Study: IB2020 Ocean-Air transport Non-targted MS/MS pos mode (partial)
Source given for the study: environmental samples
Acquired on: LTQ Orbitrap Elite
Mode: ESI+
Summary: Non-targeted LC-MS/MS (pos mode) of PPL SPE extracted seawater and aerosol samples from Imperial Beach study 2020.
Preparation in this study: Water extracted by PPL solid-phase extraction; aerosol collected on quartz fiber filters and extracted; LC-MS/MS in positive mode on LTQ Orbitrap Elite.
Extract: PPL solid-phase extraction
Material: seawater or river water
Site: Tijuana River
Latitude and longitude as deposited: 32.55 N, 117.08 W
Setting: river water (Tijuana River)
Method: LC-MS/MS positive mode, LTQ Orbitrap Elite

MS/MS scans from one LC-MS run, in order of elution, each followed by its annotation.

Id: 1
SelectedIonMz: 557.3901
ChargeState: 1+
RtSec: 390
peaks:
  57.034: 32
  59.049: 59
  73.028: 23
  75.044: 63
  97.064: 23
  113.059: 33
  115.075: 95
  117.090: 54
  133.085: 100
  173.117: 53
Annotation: Composition C27H57O11+; not identified further. Confidence 0.97.

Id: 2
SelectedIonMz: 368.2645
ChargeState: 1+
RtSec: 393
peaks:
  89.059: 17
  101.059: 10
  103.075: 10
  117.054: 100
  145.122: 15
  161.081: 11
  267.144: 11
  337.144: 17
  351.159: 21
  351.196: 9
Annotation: C17H38NO7+; most likely C17H34O7 as [M+NH4]+. No structure assigned. Confidence 0.95.
Structure candidates for C17H34O7 [M+NH4]+, most likely first: CCCCOCCOCCOCCOCCOCCC(=O)OCC: 0.32; CCCCCCOCCOCCOCCOCCOCC(=O)OC: 0.20; not listed: 0.48

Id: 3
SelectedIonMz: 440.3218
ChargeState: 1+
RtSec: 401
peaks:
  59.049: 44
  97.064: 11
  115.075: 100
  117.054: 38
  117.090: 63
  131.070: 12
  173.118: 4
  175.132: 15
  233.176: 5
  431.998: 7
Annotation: C21H46NO8+; most likely C21H42O8 as [M+NH4]+. No structure assigned. Confidence 0.95.
Structure candidates for C21H42O8 [M+NH4]+, most likely first: CC(O)COC(C)COC(C)COC(C)COC(C)COC(C)COCC1CO1 (in silico): 0.10; CC(=O)COC(C)COC(C)COC(C)COC(C)COC(C)COC(C)CO (in silico): 0.03; not listed: 0.87

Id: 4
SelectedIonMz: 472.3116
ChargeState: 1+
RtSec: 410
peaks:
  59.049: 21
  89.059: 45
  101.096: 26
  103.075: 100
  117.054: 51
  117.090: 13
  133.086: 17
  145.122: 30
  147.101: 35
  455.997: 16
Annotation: C21H46NO10+; most likely C21H42O10 as [M+NH4]+. No structure assigned. Likely class: Carboxylic acids and derivatives. Confidence 0.95.
Structure candidates for C21H42O10 [M+NH4]+, most likely first: CCCCOCCOCCOCCOCCOCCOCCOCCOCC(=O)OC: 0.35; CCCCOCCOCCOCCOCCOCCOCCOCCOCCC(=O)O: 0.03; not listed: 0.62

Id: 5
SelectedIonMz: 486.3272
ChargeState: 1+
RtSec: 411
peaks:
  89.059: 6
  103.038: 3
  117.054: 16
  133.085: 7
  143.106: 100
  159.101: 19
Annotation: C22H48NO10+; most likely C22H44O10 as [M+NH4]+. No structure assigned. Confidence 0.94.
Structure candidates for C22H44O10 [M+NH4]+, most likely first: CCCCCC(=O)OCCOCCOCCOCCOCCOCCOCCOCCO: 0.53; not listed: 0.47

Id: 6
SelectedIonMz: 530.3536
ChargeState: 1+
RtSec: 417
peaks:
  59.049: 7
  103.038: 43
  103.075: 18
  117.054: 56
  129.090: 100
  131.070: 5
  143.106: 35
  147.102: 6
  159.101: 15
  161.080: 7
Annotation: C24H52NO11+; most likely C24H48O11 as [M+NH4]+. No structure assigned. Confidence 0.99.

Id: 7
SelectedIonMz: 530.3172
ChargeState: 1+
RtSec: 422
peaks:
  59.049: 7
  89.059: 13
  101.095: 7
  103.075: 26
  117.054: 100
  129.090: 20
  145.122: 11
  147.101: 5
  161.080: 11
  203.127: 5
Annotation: C23H48NO12+; most likely C23H44O12 as [M+NH4]+. No structure assigned. Likely class: Carboxylic acids and derivatives. Confidence 0.99.

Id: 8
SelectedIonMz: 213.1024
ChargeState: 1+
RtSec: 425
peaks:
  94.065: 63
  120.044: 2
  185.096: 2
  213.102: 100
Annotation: 1,3-Diphenylurea, O=C(Nc1ccccc1)Nc1ccccc1; C13H12N2O, [M+H]+. No standard was run. Likely class: Benzene and substituted derivatives. Confidence 0.97.
Structure candidates for C13H12N2O [M+H]+, most likely first: 1,3-Diphenylurea, O=C(Nc1ccccc1)Nc1ccccc1: 0.97; not listed: 0.03

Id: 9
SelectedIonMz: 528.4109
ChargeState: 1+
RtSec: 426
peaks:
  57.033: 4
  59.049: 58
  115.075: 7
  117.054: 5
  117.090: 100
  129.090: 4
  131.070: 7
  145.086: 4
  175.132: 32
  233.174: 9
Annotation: C26H58NO9+; most likely C26H54O9 as [M+NH4]+. No structure assigned. Likely class: Organooxygen compounds. Confidence 0.94.
Structure candidates for C26H54O9 [M+NH4]+, most likely first: CCOC(C)COC(C)COC(C)COC(C)COC(C)COC(C)COC(C)COC(C)CO: 0.35; CCOCC(C)OCC(C)OCC(C)OCC(C)OCC(C)OCC(C)OCC(C)OCC(C)O: 0.19; not listed: 0.46

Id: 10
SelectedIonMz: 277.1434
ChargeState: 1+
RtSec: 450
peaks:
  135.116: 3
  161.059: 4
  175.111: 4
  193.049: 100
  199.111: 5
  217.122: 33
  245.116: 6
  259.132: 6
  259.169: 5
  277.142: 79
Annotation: Composition C16H21O4+; not identified further. Confidence 0.99.

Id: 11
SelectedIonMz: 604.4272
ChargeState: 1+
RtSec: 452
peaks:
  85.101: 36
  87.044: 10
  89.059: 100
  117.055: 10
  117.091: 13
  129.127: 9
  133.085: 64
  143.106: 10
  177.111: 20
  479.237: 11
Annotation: C28H62NO12+; most likely C28H58O12 as [M+NH4]+. No structure assigned. Likely class: Organooxygen compounds. Confidence 0.95.
Structure candidates for C28H58O12 [M+NH4]+, most likely first: CCCCCCOCCOCCOCCOCCOCCOCCOCCOCCOCCOCCOCCO: 0.49; CCC(C)CCOCCOCCOCCOCCOCCOCCOCCOCCOCCOCCOCCO (in silico): 0.04; not listed: 0.47

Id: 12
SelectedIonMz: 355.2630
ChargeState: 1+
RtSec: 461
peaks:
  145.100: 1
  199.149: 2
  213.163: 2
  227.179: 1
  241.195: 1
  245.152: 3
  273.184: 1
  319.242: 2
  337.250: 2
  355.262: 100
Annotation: Composition C24H35O2+; not identified further. Confidence 1.00.

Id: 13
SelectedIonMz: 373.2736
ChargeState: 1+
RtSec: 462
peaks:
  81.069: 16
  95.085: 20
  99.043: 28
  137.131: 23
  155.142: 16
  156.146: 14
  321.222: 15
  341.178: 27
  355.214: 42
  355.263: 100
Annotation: Composition C24H37O3+; not identified further. Confidence 0.99.

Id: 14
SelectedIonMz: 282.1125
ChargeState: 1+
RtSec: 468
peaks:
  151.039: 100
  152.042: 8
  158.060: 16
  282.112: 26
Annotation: C17H16NO3+; most likely C17H15NO3 as [M+H]+. No structure assigned. Confidence 0.99.

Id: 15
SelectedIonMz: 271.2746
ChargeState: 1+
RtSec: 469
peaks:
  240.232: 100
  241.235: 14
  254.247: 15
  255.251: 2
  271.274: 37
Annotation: C16H35N2O+; most likely C16H34N2O as [M+H]+. No structure assigned. Confidence 1.00.
Structure candidates for C16H34N2O [M+H]+, most likely first: N-[3-(methylamino)propyl]dodecanamide, CCCCCCCCCCCC(=O)NCCCNC: 0.30; N-(3-aminopropyl)-N-methyldodecanamide, CCCCCCCCCCCC(=O)N(C)CCCN: 0.07; not listed: 0.63

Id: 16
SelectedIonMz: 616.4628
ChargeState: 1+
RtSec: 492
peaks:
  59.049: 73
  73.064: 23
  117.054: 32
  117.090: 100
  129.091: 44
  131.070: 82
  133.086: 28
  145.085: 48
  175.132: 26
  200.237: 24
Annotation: Composition C30H66NO11+; not identified further. Likely class: Organooxygen compounds. Confidence 0.94.

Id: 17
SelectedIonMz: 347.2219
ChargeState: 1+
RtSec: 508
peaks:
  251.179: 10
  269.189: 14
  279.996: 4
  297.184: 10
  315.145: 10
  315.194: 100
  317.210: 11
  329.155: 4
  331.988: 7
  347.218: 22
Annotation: C21H31O4+; most likely C21H30O4 as [M+H]+. No structure assigned. Confidence 0.91.
Structure candidates for C21H30O4 [M+H]+, most likely first: C=C1C(=O)C23CCC4C(C)(C(=O)OC)CCCC4(C)C2CCC1(O)C3: 0.14; C=C1C(=O)C23CCC1CC2C12CCCC(C)(COC1OC)C2CC3O: 0.13; C=C1C(=O)C23CCC4C(C)(C(=O)O)CCCC4(C)C2CCC1(OC)C3 (in silico): 0.06; not listed: 0.67

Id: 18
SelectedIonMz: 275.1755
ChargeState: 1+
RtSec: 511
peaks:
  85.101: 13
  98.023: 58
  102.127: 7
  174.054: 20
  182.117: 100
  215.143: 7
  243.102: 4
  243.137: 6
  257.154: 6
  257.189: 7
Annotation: C16H23N2O2+; most likely C16H22N2O2 as [M+H]+. No structure assigned. Confidence 0.93.

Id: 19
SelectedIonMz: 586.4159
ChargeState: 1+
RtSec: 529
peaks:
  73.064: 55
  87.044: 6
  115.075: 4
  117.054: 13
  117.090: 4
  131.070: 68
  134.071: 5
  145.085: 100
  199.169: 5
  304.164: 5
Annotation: C28H60NO11+; most likely C28H56O11 as [M+NH4]+. No structure assigned. Confidence 0.95.
Structure candidates for C28H56O11 [M+NH4]+, most likely first: CCCCCCCOCCOCCOCCOCCOCCOCCOCCOCCOCCC(=O)OCC: 0.30; not listed: 0.70

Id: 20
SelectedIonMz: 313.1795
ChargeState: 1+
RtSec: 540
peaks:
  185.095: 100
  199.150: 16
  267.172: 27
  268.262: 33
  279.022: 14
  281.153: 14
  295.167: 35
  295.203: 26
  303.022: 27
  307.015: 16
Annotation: Composition C20H25O3+; not identified further. Confidence 0.98.

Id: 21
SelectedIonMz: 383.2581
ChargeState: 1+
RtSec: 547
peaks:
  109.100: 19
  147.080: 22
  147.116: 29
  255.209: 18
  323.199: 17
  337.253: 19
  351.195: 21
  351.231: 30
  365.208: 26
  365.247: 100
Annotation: Composition C25H35O3+; not identified further. Confidence 0.99.

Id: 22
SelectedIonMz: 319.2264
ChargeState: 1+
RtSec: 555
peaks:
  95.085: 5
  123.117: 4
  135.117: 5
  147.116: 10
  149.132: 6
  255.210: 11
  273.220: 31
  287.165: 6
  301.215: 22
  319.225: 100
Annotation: Composition C20H31O3+; not identified further. Confidence 1.00.

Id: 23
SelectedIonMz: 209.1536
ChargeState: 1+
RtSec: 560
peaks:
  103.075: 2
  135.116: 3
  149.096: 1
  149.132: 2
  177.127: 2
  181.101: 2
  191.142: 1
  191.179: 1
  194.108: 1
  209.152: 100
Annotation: Composition C13H21O2+; not identified further. Confidence 1.00.

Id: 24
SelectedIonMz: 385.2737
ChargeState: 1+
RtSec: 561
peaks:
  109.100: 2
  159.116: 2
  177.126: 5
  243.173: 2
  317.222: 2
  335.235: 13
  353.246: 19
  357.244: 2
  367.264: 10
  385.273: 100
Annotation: Composition C25H37O3+; not identified further. Confidence 0.99.

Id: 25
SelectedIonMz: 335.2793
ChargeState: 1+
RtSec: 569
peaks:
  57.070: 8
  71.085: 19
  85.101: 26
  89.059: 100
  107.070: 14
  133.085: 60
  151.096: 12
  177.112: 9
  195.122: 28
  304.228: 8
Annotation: C18H39O5+; most likely C18H38O5 as [M+H]+. No structure assigned. Likely class: Organooxygen compounds. Confidence 0.95.
Structure candidates for C18H38O5 [M+H]+, most likely first: 2-[2-[2-(2-decoxyethoxy)ethoxy]ethoxy]ethanol, CCCCCCCCCCOCCOCCOCCOCCO: 0.30; 2-[2-[2-[2-(3-methylnonoxy)ethoxy]ethoxy]ethoxy]ethanol, CCCCCCC(C)CCOCCOCCOCCOCCO: 0.07; 2-[2-[2-[2-(8-methylnonoxy)ethoxy]ethoxy]ethoxy]ethanol, CC(C)CCCCCCCOCCOCCOCCOCCO: 0.06; 2-[2-[2-[2-(7-methylnonoxy)ethoxy]ethoxy]ethoxy]ethanol, CCC(C)CCCCCCOCCOCCOCCOCCO: 0.03; not listed: 0.54

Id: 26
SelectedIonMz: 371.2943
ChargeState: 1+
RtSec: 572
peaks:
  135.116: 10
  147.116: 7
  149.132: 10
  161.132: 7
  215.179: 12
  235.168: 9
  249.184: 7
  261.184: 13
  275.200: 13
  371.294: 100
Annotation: Composition C25H39O2+; not identified further. Confidence 1.00.

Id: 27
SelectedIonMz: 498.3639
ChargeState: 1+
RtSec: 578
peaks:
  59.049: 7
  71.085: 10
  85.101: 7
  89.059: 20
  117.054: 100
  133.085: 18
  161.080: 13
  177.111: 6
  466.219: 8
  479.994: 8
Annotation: C24H52NO9+; most likely C24H48O9 as [M+NH4]+. No structure assigned. Confidence 0.94.
Structure candidates for C24H48O9 [M+NH4]+, most likely first: CCCCCCCCCOCCOCCOCCOCCOCCOCCOCC(=O)OC (in silico): 0.22; not listed: 0.78

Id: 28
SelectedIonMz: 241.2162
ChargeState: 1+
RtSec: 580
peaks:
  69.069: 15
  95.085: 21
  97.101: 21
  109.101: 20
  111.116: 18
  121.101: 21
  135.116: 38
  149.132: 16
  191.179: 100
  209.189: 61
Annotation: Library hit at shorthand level: FA 14:1 methyl ester | C15H28O2 | [M+H]+.

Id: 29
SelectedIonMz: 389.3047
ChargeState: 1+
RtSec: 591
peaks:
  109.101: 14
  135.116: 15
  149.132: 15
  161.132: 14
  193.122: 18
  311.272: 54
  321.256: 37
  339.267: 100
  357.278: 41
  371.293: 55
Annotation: Composition C25H41O3+; not identified further. Likely class: Steroids and steroid derivatives. Confidence 1.00.

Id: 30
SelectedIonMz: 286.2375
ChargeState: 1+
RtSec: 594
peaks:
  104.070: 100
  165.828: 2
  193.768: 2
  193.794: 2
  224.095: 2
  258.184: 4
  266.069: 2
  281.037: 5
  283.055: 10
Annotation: Composition C16H32NO3+; not identified further. Confidence 0.99.

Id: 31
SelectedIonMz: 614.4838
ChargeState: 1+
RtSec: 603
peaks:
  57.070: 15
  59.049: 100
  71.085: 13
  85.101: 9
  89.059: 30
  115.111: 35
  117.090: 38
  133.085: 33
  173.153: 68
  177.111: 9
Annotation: C31H68NO10+; most likely C31H64O10 as [M+NH4]+. No structure assigned. Confidence 0.97.

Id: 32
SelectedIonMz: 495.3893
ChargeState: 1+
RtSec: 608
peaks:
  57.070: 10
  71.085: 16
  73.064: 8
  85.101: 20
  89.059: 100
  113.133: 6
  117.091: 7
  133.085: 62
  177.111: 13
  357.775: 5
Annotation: C26H55O8+; most likely C26H54O8 as [M+H]+. No structure assigned. Confidence 0.96.
Structure candidates for C26H54O8 [M+H]+, most likely first: Dodecylheptaglycol, CCCCCCCCCCCCOCCOCCOCCOCCOCCOCCOCCO: 0.50; not listed: 0.50

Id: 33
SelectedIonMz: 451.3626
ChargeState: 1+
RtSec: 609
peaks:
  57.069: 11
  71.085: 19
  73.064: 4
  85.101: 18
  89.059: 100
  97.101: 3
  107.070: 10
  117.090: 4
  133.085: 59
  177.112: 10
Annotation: Composition C24H51O7+; not identified further. Confidence 1.00.

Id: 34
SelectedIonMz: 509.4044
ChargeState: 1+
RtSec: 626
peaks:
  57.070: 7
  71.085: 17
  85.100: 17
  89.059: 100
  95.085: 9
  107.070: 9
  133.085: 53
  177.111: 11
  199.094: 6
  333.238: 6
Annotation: C27H57O8+; most likely C27H56O8 as [M+H]+. No structure assigned. Confidence 0.93.
Structure candidates for C27H56O8 [M+H]+, most likely first: CCCCCCCCCCCCCOCCOCCOCCOCCOCCOCCOCCO: 0.30; CC(C)CCCCCCCCCCOCCOCCOCCOCCOCCOCCOCCO: 0.10; not listed: 0.60

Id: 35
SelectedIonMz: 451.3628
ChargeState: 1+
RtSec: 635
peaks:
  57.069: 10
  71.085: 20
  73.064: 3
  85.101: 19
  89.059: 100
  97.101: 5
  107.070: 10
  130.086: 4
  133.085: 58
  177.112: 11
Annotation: Composition C24H51O7+; not identified further. Confidence 1.00.

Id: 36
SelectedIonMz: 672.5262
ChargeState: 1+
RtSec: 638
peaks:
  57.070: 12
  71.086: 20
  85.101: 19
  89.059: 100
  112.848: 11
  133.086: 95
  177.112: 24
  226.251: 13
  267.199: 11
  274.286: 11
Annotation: C34H74NO11+; most likely C34H70O11 as [M+NH4]+. No structure assigned. Likely class: Organooxygen compounds. Confidence 1.00.
Structure candidates for C34H70O11 [M+NH4]+, most likely first: CCCCCCCCCCCCCCOCCOCCOCCOCCOCCOCCOCCOCCOCCOCCO: 0.44; CCCCCCCCOCCOCCOCCOCCOCCOCCOCCOCCOCCOCCOCCCCCC: 0.12; CCCCCCCOCCOCCOCCOCCOCCOCCOCCOCCOCCOCCOCCCCCCC: 0.05; CCCCCCCCCCOCCOCCOCCOCCOCCOCCOCCOCCOCCOCCOCCCC: 0.03; not listed: 0.36

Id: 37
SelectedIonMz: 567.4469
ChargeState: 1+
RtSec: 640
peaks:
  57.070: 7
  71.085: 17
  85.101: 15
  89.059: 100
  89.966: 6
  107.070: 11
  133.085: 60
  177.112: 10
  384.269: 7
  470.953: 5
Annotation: C30H63O9+; most likely C30H62O9 as [M+H]+. No structure assigned. Confidence 0.93.
Structure candidates for C30H62O9 [M+H]+, most likely first: CCCCCCCCCCCCCCOCCOCCOCCOCCOCCOCCOCCOCCO: 0.51; not listed: 0.49

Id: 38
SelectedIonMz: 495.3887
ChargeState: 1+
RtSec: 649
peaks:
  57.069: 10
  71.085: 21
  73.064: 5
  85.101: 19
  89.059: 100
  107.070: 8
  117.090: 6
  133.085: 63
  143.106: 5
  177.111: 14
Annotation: Composition C26H55O8+; not identified further. Confidence 0.99.
